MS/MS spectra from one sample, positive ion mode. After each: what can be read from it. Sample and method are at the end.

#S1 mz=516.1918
97.0283 100.00% C5H5O2+; 157.0493 43.73% C7H9O4+; 115.0388 40.38% C5H7O3+; 85.0283 28.96% C4H5O2+; 69.0335 18.03% C4H5O+; 217.0705 8.75% C9H13O6+; 73.0282 3.81%
ID: Ion C19H34NO15+, likely [M+NH4]+ of C19H30O15; structure open. (p = 0.98). tR 2.3 min.

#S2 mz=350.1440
153.0179 100.00% C7H5O4+; 171.0648 76.27% C8H11O4+; 139.0387 69.53% C7H7O3+; 111.0438 9.81% C6H7O2+; 85.0283 9.36% C4H5O2+; 97.0282 9.12% C5H5O2+; 127.0386 7.12% C6H7O3+; 154.0211 5.71%; 109.0284 4.99% C6H5O2+; 69.0334 3.92%; 297.0605 3.64%; 99.0438 3.49%; 172.0685 3.24%; 171.0287 3.00%
ID: Ion C14H24NO9+, likely [M+NH4]+ of C14H20O9; structure open. (p = 0.98). tR 2.3 min.
Structure candidates for C14H20O9 [M+NH4]+, most likely first: Koaburaside, COc1cc(OC2OC(CO)C(O)C(O)C2O)cc(OC)c1O: 0.11; not listed: 0.89

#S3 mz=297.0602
153.0182 100.00% C7H5O4+; 149.0233 55.62% C8H5O3+; 109.0282 51.86% C6H5O2+; 127.0389 12.55% C6H7O3+; 97.0283 11.14% C5H5O2+; 263.9108 9.81%; 81.0694 9.68% C6H9+; 213.0151 9.09%; 247.0229 7.29% C12H7O6+; 81.0327 6.96% C5H5O+; 113.0051 6.89%; 69.0333 6.39% C4H5O+
ID: Ion formula probably C13H13O8+. (p = 0.85). tR 2.3 min.

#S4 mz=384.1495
97.0283 100.00% C5H5O2+; 157.0493 47.02% C7H9O4+; 115.0389 37.38% C5H7O3+; 85.0282 35.77% C4H5O2+; 69.0335 16.50% C4H5O+; 121.0647 7.65% C8H9O+; 122.0681 5.94%; 96.0445 3.21%; 127.0390 3.09%
ID: Ion C14H26NO11+, likely [M+NH4]+ of C14H22O11; structure open. Likely class: Organooxygen compounds. (p = 0.95). tR 2.4 min.

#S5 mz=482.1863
171.0650 100.00% C8H11O4+; 139.0387 48.10% C7H7O3+; 97.0282 34.20% C5H5O2+; 85.0283 20.91% C4H5O2+; 69.0335 15.04%; 73.0282 13.43% C3H5O2+; 153.0181 13.42%; 115.0387 12.06% C5H7O3+; 127.0390 11.49% C6H7O3+; 249.0760 4.46%; 195.0655 4.14%; 111.0437 3.43% C6H7O2+; 237.0762 3.12%; 183.0648 3.11% C9H11O4+; 207.0650 3.10%; 172.0684 3.04%
ID: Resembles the [M+NH4]+ spectrum of Primeverin (COC(=O)c1ccc(OC)cc1OC1OC(COC2OCC(O)C(O)C2O)C(O)C(O)C1O, m/z 494.1868); the precursor differs by -C. That gives C19H28O13 ([M+NH4]+). The scaffold is a hypothesis. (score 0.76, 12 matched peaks). tR 2.4 min.

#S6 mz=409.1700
169.0855 100.00% C9H13O3+; 137.0592 50.15% C8H9O2+; 155.0696 47.34% C8H11O3+; 211.0600 30.98% C10H11O5+; 167.0704 25.05% C9H11O3+; 211.0960 22.53% C11H15O4+; 151.0752 10.47% C9H11O2+; 139.0758 8.82% C8H11O2+; 97.0285 8.72% C5H5O2+; 85.0280 7.76% C4H5O2+; 109.0647 7.73% C7H9O+; 81.0332 7.09% C5H5O+; 197.0809 6.56% C10H13O4+; 153.0177 6.45% C7H5O4+; 179.0703 5.75% C10H11O3+; 133.0647 5.63% C9H9O+; 196.2358 5.55%; 84.9442 3.93%
ID: Ion formula C17H29O11+; adduct and structure open. (p = 0.97). tR 2.4 min.

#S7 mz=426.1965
169.0857 100.00% C9H13O3+; 155.0701 38.23% C8H11O3+; 211.0963 17.93% C11H15O4+; 197.0808 13.67% C10H13O4+; 137.0593 7.60% C8H9O2+; 151.0753 7.33% C9H11O2+; 109.0648 7.20% C7H9O+; 139.0752 6.56% C8H11O2+; 179.0700 5.92% C10H11O3+; 229.1066 5.58% C11H17O5+; 170.0886 4.61%; 133.0645 3.40%; 193.0858 3.30%
ID: Ion C17H32NO11+, likely [M+NH4]+ of C17H28O11; structure open. (p = 0.89). tR 2.4 min.

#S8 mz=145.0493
109.0283 100.00% C6H5O2+; 127.0388 53.76% C6H7O3+; 100.0756 50.88%; 84.9596 39.92%; 85.0284 36.43% C4H5O2+; 99.0440 25.05% C5H7O2+; 85.0647 23.49%; 103.9553 19.31%; 81.0698 18.92%; 122.0193 18.10%; 81.0335 17.52% C5H5O+; 69.0335 16.35% C4H5O+; 104.0085 15.47%; 127.0753 13.88%; 99.0803 10.94%; 82.0649 9.59%; 110.0316 9.36%; 128.0424 8.36%
ID: Ion formula C6H9O4+; adduct and structure open. (p = 0.99). tR 2.4 min.

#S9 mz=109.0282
81.0334 100.00% C5H5O+; 53.0389 34.16% C4H5+; 109.0283 28.66% C6H5O2+ (precursor); 67.0542 11.22%; 72.9370 10.71%; 82.0365 5.30%; 81.0698 3.37%; 87.0039 3.03%
ID: Ion formula C6H5O2+; adduct and structure open. (p = 1.00). tR 2.4 min.
Structure candidates, most likely first: 5-Hydroxymethyl-2-furancarboxaldehyde, O=Cc1ccc(CO)o1 as [M+H-H2O]+: 0.09; pyrylium-3-carbaldehyde, O=Cc1ccc[o+]c1 as [M]+: 0.04; 1,4-benzoquinone, O=C1C=CC(=O)C=C1 as [M+H]+: 0.04; 4-oxohexa-2,5-dienoic acid, C=CC(=O)C=CC(=O)O as [M+H-H2O]+: 0.04; not listed: 0.79

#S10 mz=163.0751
145.0646 100.00% C10H9O+; 163.0751 92.72% C10H11O2+ (precursor); 105.0333 87.55% C7H5O+; 131.0489 51.12% C9H7O+; 121.0645 42.33% C8H9O+; 89.0595 38.57%; 84.9595 26.64%; 57.0701 22.52%; 117.0701 21.13% C9H9+; 55.0544 17.21% C4H7+; 85.0283 13.49% C4H5O2+; 103.0543 12.83% C8H7+; 69.0334 7.09% C4H5O+; 73.0282 6.73% C3H5O2+; 101.9641 5.83%; 146.0681 5.67%; 75.0259 5.04%; 100.9564 4.49%
ID: Ion formula C10H11O2+; adduct and structure open. (p = 1.00). tR 2.4 min.

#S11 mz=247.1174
169.0854 100.00% C9H13O3+; 155.0698 65.09% C8H11O3+; 167.0701 31.23% C9H11O3+; 137.0598 31.13% C8H9O2+; 151.0754 25.63% C9H11O2+; 211.0598 22.79%; 139.0751 20.30% C8H11O2+; 109.0645 19.45% C7H9O+; 133.0646 15.92% C9H9O+; 81.0696 12.98% C6H9+; 123.0800 10.31% C8H11O+; 127.0386 6.20% C6H7O3+; 153.0175 6.18%; 179.0699 5.66% C10H11O3+; 121.0645 5.36% C8H9O+; 168.0728 5.04%; 197.0812 5.03% C10H13O4+; 170.0888 4.65%
ID: Ion C11H19O6+, likely [M+H]+ of C11H18O6; structure open. (p = 0.94). tR 2.5 min.

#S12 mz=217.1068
155.0700 100.00% C8H11O3+; 173.0806 86.18% C8H13O4+; 217.1064 58.74% C10H17O5+ (precursor); 111.0438 55.76% C6H7O2+; 85.0283 33.50% C4H5O2+; 83.0490 21.79% C5H7O+; 97.0282 16.80% C5H5O2+; 69.0699 14.58% C5H9+; 101.0594 11.10% C5H9O2+; 199.0961 9.55% C10H15O4+; 111.1169 8.12% C8H15+; 153.0544 6.40% C8H9O3+; 115.0386 6.02% C5H7O3+; 156.0733 5.81%; 89.0594 5.76% C4H9O2+; 69.0333 4.94% C4H5O+; 174.0835 4.66%; 129.0696 4.55%
ID: Ion formula C10H17O5+; adduct and structure open. (p = 0.99). tR 2.5 min.

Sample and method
Organisms in the study include: Bacteria, Fungi
Instrument: Q Exactive Plus
Study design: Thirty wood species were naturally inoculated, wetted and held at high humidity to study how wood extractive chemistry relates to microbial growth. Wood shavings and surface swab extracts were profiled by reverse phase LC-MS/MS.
Extract: 50% methanol soak
Method: reverse phase LC-MS/MS, Q Exactive Plus
Material: wood shavings extract
Title: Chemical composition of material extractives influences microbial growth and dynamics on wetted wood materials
Tags: metabolomics, built environment, wood
